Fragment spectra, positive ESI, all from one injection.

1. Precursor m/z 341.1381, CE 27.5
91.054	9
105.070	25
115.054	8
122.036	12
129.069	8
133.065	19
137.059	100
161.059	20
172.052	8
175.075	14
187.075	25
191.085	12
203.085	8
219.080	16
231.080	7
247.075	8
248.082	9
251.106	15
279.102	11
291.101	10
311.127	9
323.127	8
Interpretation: The ion is C20H21O5+.
Peaks:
- 323.127: C20H19O4+
- 311.127: C19H19O4+
- 291.101: C19H15O3+
- 279.102: C18H15O3+
- 251.106: C17H15O2+
- 247.075: C17H11O2+
- 231.080: C17H11O+
- 219.080: C16H11O+
- 203.085: C16H11+
- 191.085: C15H11+
- 187.075: C12H11O2+
- 175.075: C11H11O2+
- 161.059: C10H9O2+
- 137.059: C8H9O2+
- 133.065: C9H9O+
- 129.069: C10H9+
- 122.036: C7H6O2+•
- 115.054: C9H7+
- 105.070: C8H9+
- 91.054: C7H7+

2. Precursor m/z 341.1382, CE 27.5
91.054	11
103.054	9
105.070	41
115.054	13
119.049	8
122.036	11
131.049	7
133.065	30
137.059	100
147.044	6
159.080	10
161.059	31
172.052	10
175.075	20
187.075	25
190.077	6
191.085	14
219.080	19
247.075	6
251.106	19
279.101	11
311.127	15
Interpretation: The ion is C20H21O5+.
Peaks:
- 311.127: C19H19O4+
- 279.101: C18H15O3+
- 251.106: C17H15O2+
- 247.075: C17H11O2+
- 219.080: C16H11O+
- 191.085: C15H11+
- 187.075: C12H11O2+
- 175.075: C11H11O2+
- 172.052: C11H8O2+•
- 161.059: C10H9O2+
- 159.080: C11H11O+
- 147.044: C9H7O2+
- 137.059: C8H9O2+
- 133.065: C9H9O+
- 131.049: C9H7O+
- 122.036: C7H6O2+•
- 119.049: C8H7O+
- 115.054: C9H7+
- 105.070: C8H9+
- 103.054: C8H7+
- 91.054: C7H7+

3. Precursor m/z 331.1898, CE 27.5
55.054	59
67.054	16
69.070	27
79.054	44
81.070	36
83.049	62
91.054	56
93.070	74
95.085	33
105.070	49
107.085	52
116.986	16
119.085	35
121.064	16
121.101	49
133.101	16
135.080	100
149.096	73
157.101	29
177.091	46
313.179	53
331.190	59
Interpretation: Ion C20H27O4+, likely [M+H]+ of C20H26O4; structure open.
Peaks:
- 331.190: precursor
- 313.179: C20H25O3+
- 177.091: C11H13O2+
- 157.101: C12H13+
- 149.096: C10H13O+
- 135.080: C9H11O+
- 133.101: C10H13+
- 121.101: C9H13+
- 121.064: C8H9O+
- 119.085: C9H11+
- 107.085: C8H11+
- 105.070: C8H9+
- 95.085: C7H11+
- 93.070: C7H9+
- 91.054: C7H7+
- 83.049: C5H7O+
- 81.070: C6H9+
- 79.054: C6H7+
- 69.070: C5H9+
- 67.054: C5H7+
- 55.054: C4H7+

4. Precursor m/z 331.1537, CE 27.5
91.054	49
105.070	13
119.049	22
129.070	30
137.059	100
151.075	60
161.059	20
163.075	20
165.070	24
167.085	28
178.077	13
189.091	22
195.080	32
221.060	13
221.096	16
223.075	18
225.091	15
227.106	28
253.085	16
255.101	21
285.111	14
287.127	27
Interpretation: The ion is C19H23O5+.
Peaks:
- 287.127: C17H19O4+
- 285.111: C17H17O4+
- 255.101: C16H15O3+
- 253.085: C16H13O3+
- 227.106: C15H15O2+
- 225.091: C15H13O2+
- 221.096: C16H13O+
- 195.080: C14H11O+
- 189.091: C12H13O2+
- 178.077: C14H10+•
- 167.085: C13H11+
- 165.070: C13H9+
- 163.075: C10H11O2+
- 161.059: C10H9O2+
- 151.075: C9H11O2+
- 137.059: C8H9O2+
- 129.070: C10H9+
- 119.049: C8H7O+
- 105.070: C8H9+
- 91.054: C7H7+

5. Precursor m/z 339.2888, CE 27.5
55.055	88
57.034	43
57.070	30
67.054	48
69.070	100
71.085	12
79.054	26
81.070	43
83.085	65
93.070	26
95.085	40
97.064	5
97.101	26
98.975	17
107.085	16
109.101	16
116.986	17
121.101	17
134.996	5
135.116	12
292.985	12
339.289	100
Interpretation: Ion C21H39O3+, likely [M+H-H2O]+ of C21H40O4; structure open.
Peaks:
- 339.289: precursor
- 135.116: C10H15+
- 121.101: C9H13+
- 109.101: C8H13+
- 107.085: C8H11+
- 97.101: C7H13+
- 97.064: C6H9O+
- 95.085: C7H11+
- 93.070: C7H9+
- 83.085: C6H11+
- 81.070: C6H9+
- 79.054: C6H7+
- 71.085: C5H11+
- 69.070: C5H9+
- 67.054: C5H7+
- 57.070: C4H9+
- 57.034: C3H5O+
- 55.055: C4H7+

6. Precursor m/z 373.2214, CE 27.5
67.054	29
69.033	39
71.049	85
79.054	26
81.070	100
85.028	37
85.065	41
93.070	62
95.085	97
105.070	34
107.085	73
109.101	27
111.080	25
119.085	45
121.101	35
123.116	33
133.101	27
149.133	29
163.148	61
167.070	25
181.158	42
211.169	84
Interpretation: Ion C19H33O7+, likely [M+H]+ of C19H32O7; structure open.
Peaks:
- 211.169: C13H23O2+
- 181.158: C12H21O+
- 167.070: C9H11O3+
- 163.148: C12H19+
- 149.133: C11H17+
- 133.101: C10H13+
- 123.116: C9H15+
- 121.101: C9H13+
- 119.085: C9H11+
- 111.080: C7H11O+
- 109.101: C8H13+
- 107.085: C8H11+
- 105.070: C8H9+
- 95.085: C7H11+
- 93.070: C7H9+
- 85.065: C5H9O+
- 85.028: C4H5O2+
- 81.070: C6H9+
- 79.054: C6H7+
- 71.049: C4H7O+
- 69.033: C4H5O+
- 67.054: C5H7+

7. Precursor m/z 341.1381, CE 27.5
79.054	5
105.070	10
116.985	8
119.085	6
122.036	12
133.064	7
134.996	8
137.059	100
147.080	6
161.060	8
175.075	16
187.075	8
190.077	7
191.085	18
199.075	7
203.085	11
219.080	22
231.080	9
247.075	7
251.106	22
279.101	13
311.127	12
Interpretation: The ion is C20H21O5+.
Peaks:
- 311.127: C19H19O4+
- 279.101: C18H15O3+
- 251.106: C17H15O2+
- 247.075: C17H11O2+
- 231.080: C17H11O+
- 219.080: C16H11O+
- 203.085: C16H11+
- 199.075: C13H11O2+
- 191.085: C15H11+
- 187.075: C12H11O2+
- 175.075: C11H11O2+
- 161.060: C10H9O2+
- 147.080: C10H11O+
- 137.059: C8H9O2+
- 133.064: C9H9O+
- 122.036: C7H6O2+•
- 119.085: C9H11+
- 105.070: C8H9+
- 79.054: C6H7+

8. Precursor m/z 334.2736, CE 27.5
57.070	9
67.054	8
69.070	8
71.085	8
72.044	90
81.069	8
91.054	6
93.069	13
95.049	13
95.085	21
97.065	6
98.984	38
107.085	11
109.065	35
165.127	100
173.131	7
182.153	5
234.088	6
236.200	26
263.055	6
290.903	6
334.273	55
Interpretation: The ion is C21H36NO2+.
Peaks:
- 334.273: precursor
- 236.200: C15H26NO+
- 182.153: C11H20NO+
- 173.131: C13H17+
- 165.127: C11H17O+
- 109.065: C7H9O+
- 107.085: C8H11+
- 97.065: C6H9O+
- 95.085: C7H11+
- 95.049: C6H7O+
- 93.069: C7H9+
- 91.054: C7H7+
- 81.069: C6H9+
- 72.044: C3H6NO+
- 71.085: C5H11+
- 69.070: C5H9+
- 67.054: C5H7+
- 57.070: C4H9+

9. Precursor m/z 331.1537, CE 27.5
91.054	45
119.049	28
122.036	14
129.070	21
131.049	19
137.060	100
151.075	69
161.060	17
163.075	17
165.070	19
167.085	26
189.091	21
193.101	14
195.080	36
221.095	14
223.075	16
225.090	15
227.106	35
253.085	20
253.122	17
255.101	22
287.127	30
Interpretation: The ion is C19H23O5+.
Peaks:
- 287.127: C17H19O4+
- 255.101: C16H15O3+
- 253.122: C17H17O2+
- 253.085: C16H13O3+
- 227.106: C15H15O2+
- 225.090: C15H13O2+
- 221.095: C16H13O+
- 195.080: C14H11O+
- 193.101: C15H13+
- 189.091: C12H13O2+
- 167.085: C13H11+
- 165.070: C13H9+
- 163.075: C10H11O2+
- 161.060: C10H9O2+
- 151.075: C9H11O2+
- 137.060: C8H9O2+
- 131.049: C9H7O+
- 129.070: C10H9+
- 122.036: C7H6O2+•
- 119.049: C8H7O+
- 91.054: C7H7+

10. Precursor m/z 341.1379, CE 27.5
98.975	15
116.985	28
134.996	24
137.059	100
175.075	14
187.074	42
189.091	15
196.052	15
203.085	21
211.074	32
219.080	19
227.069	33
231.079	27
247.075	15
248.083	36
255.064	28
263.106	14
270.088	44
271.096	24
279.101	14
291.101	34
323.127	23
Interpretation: The ion is C20H21O5+.
Peaks:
- 323.127: C20H19O4+
- 291.101: C19H15O3+
- 279.101: C18H15O3+
- 271.096: C16H15O4+
- 270.088: C16H14O4+•
- 263.106: C18H15O2+
- 248.083: C17H12O2+•
- 247.075: C17H11O2+
- 227.069: C14H11O3+
- 219.080: C16H11O+
- 211.074: C14H11O2+
- 203.085: C16H11+
- 196.052: C13H8O2+•
- 189.091: C12H13O2+
- 187.074: C12H11O2+
- 175.075: C11H11O2+
- 137.059: C8H9O2+

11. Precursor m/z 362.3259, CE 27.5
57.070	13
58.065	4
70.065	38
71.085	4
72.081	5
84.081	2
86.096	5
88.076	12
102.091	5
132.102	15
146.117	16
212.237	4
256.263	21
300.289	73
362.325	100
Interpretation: The ion is C20H44NO4+.
Peaks:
- 362.325: precursor
- 300.289: C18H38NO2+
- 256.263: C16H34NO+
- 212.237: C14H30N+
- 146.117: C7H16NO2+
- 132.102: C6H14NO2+
- 102.091: C5H12NO+
- 88.076: C4H10NO+
- 86.096: C5H12N+
- 72.081: C4H10N+
- 71.085: C5H11+
- 70.065: C4H8N+
- 58.065: C3H8N+
- 57.070: C4H9+

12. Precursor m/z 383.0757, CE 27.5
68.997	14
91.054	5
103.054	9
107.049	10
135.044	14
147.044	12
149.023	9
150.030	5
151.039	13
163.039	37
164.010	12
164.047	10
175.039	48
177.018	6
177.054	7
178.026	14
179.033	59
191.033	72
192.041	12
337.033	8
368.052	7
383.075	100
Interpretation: Ion C20H15O8+, likely [M+H]+ of C20H14O8; structure open.
Peaks:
- 383.075: precursor
- 192.041: C10H8O4+•
- 191.033: C10H7O4+
- 179.033: C9H7O4+
- 178.026: C9H6O4+•
- 177.054: C10H9O3+
- 177.018: C9H5O4+
- 175.039: C10H7O3+
- 164.047: C9H8O3+•
- 163.039: C9H7O3+
- 151.039: C8H7O3+
- 149.023: C8H5O3+
- 147.044: C9H7O2+
- 135.044: C8H7O2+
- 107.049: C7H7O+
- 103.054: C8H7+
- 91.054: C7H7+
- 68.997: C3HO2+

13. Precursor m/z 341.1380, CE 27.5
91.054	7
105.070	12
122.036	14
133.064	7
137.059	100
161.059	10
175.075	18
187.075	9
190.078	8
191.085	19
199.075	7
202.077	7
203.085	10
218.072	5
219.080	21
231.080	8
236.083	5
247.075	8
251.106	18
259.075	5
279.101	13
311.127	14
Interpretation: The ion is C20H21O5+.
Peaks:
- 311.127: C19H19O4+
- 279.101: C18H15O3+
- 259.075: C18H11O2+
- 251.106: C17H15O2+
- 247.075: C17H11O2+
- 231.080: C17H11O+
- 219.080: C16H11O+
- 203.085: C16H11+
- 199.075: C13H11O2+
- 191.085: C15H11+
- 187.075: C12H11O2+
- 175.075: C11H11O2+
- 161.059: C10H9O2+
- 137.059: C8H9O2+
- 133.064: C9H9O+
- 122.036: C7H6O2+•
- 105.070: C8H9+
- 91.054: C7H7+

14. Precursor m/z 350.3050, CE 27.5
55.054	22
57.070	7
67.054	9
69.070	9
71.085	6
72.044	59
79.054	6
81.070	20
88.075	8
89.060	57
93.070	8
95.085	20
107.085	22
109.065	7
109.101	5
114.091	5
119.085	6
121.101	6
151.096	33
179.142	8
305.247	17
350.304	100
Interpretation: Ion C22H40NO2+, likely [M+H]+ of C22H39NO2; structure open.
Peaks:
- 350.304: precursor
- 305.247: C20H33O2+
- 179.142: C12H19O+
- 121.101: C9H13+
- 119.085: C9H11+
- 114.091: C6H12NO+
- 109.101: C8H13+
- 109.065: C7H9O+
- 107.085: C8H11+
- 95.085: C7H11+
- 93.070: C7H9+
- 88.075: C4H10NO+
- 81.070: C6H9+
- 79.054: C6H7+
- 72.044: C3H6NO+
- 71.085: C5H11+
- 69.070: C5H9+
- 67.054: C5H7+
- 57.070: C4H9+
- 55.054: C4H7+

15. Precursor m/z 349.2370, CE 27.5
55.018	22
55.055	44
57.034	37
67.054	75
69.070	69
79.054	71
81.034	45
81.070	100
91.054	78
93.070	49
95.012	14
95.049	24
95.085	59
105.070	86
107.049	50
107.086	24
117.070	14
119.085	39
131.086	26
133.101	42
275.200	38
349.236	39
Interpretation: The ion is C21H33O4+.
Peaks:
- 349.236: precursor
- 275.200: C18H27O2+
- 133.101: C10H13+
- 131.086: C10H11+
- 119.085: C9H11+
- 117.070: C9H9+
- 107.086: C8H11+
- 107.049: C7H7O+
- 105.070: C8H9+
- 95.085: C7H11+
- 95.049: C6H7O+
- 95.012: C5H3O2+
- 93.070: C7H9+
- 91.054: C7H7+
- 81.070: C6H9+
- 81.034: C5H5O+
- 79.054: C6H7+
- 69.070: C5H9+
- 67.054: C5H7+
- 57.034: C3H5O+
- 55.055: C4H7+
- 55.018: C3H3O+

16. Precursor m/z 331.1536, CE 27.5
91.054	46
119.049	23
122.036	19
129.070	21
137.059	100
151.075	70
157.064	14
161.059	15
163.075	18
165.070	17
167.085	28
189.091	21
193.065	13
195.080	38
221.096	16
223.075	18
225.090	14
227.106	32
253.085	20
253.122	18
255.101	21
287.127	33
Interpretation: The ion is C19H23O5+.
Peaks:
- 287.127: C17H19O4+
- 255.101: C16H15O3+
- 253.122: C17H17O2+
- 253.085: C16H13O3+
- 227.106: C15H15O2+
- 225.090: C15H13O2+
- 221.096: C16H13O+
- 195.080: C14H11O+
- 189.091: C12H13O2+
- 167.085: C13H11+
- 165.070: C13H9+
- 163.075: C10H11O2+
- 161.059: C10H9O2+
- 157.064: C11H9O+
- 151.075: C9H11O2+
- 137.059: C8H9O2+
- 129.070: C10H9+
- 122.036: C7H6O2+•
- 119.049: C8H7O+
- 91.054: C7H7+

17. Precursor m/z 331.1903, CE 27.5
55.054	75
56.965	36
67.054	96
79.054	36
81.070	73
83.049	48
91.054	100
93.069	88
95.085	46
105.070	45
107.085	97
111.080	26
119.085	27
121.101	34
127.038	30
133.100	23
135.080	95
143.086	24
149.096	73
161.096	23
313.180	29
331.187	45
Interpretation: The ion is C20H27O4+.
Peaks:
- 331.187: precursor
- 313.180: C20H25O3+
- 161.096: C11H13O+
- 149.096: C10H13O+
- 143.086: C11H11+
- 135.080: C9H11O+
- 133.100: C10H13+
- 127.038: C6H7O3+
- 121.101: C9H13+
- 119.085: C9H11+
- 111.080: C7H11O+
- 107.085: C8H11+
- 105.070: C8H9+
- 95.085: C7H11+
- 93.069: C7H9+
- 91.054: C7H7+
- 83.049: C5H7O+
- 81.070: C6H9+
- 79.054: C6H7+
- 67.054: C5H7+
- 55.054: C4H7+

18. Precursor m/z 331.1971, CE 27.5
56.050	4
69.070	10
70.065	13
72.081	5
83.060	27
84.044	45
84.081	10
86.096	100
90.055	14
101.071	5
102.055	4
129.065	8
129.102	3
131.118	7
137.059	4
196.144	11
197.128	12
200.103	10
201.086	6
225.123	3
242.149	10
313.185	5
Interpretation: Ion C14H27N4O5+, likely [M+H]+ of C14H26N4O5; structure open.
Peaks:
- 313.185: C14H25N4O4+
- 242.149: C11H20N3O3+
- 201.086: C8H13N2O4+
- 200.103: C8H14N3O3+
- 197.128: C10H17N2O2+
- 196.144: C10H18N3O+
- 131.118: C6H15N2O+
- 129.065: C5H9N2O2+
- 101.071: C4H9N2O+
- 90.055: C3H8NO2+
- 86.096: C5H12N+
- 84.081: C5H10N+
- 84.044: C4H6NO+
- 83.060: C4H7N2+
- 72.081: C4H10N+
- 70.065: C4H8N+
- 69.070: C5H9+
Candidates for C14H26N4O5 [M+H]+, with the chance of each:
- Gln-Leu-Ala, CC(C)CC(NC(=O)C(N)CCC(N)=O)C(=O)NC(C)C(=O)O (0.16)
- Gln-Ile-Ala, CCC(C)C(NC(=O)C(N)CCC(N)=O)C(=O)NC(C)C(=O)O (0.06)
- none of these (0.78)

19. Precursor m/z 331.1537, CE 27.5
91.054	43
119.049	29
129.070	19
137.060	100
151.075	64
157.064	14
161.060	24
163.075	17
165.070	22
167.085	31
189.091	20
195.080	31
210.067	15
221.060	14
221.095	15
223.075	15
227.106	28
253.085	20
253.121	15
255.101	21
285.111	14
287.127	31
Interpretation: The ion is C19H23O5+.
Peaks:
- 287.127: C17H19O4+
- 285.111: C17H17O4+
- 255.101: C16H15O3+
- 253.121: C17H17O2+
- 253.085: C16H13O3+
- 227.106: C15H15O2+
- 221.095: C16H13O+
- 210.067: C14H10O2+•
- 195.080: C14H11O+
- 189.091: C12H13O2+
- 167.085: C13H11+
- 165.070: C13H9+
- 163.075: C10H11O2+
- 161.060: C10H9O2+
- 157.064: C11H9O+
- 151.075: C9H11O2+
- 137.060: C8H9O2+
- 129.070: C10H9+
- 119.049: C8H7O+
- 91.054: C7H7+

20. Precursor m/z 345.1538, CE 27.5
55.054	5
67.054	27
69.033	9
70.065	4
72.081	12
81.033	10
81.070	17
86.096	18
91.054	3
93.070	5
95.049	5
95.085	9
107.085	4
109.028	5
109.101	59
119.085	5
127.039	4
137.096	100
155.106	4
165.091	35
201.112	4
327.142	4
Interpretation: Formula only (level 4): C16H24O8, [M+H]+.
Peaks:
- 201.112: C10H17O4+
- 165.091: C10H13O2+
- 155.106: C9H15O2+
- 137.096: C9H13O+
- 119.085: C9H11+
- 109.101: C8H13+
- 109.028: C6H5O2+
- 107.085: C8H11+
- 95.085: C7H11+
- 95.049: C6H7O+
- 93.070: C7H9+
- 81.070: C6H9+
- 81.033: C5H5O+
- 69.033: C4H5O+
- 67.054: C5H7+
- 55.054: C4H7+

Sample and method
Organism listed for the study: Manihot esculenta
Instrument: Q Exactive
Title: Reference metabolome of Manihot esculenta, several tissues, redundant spectra removed
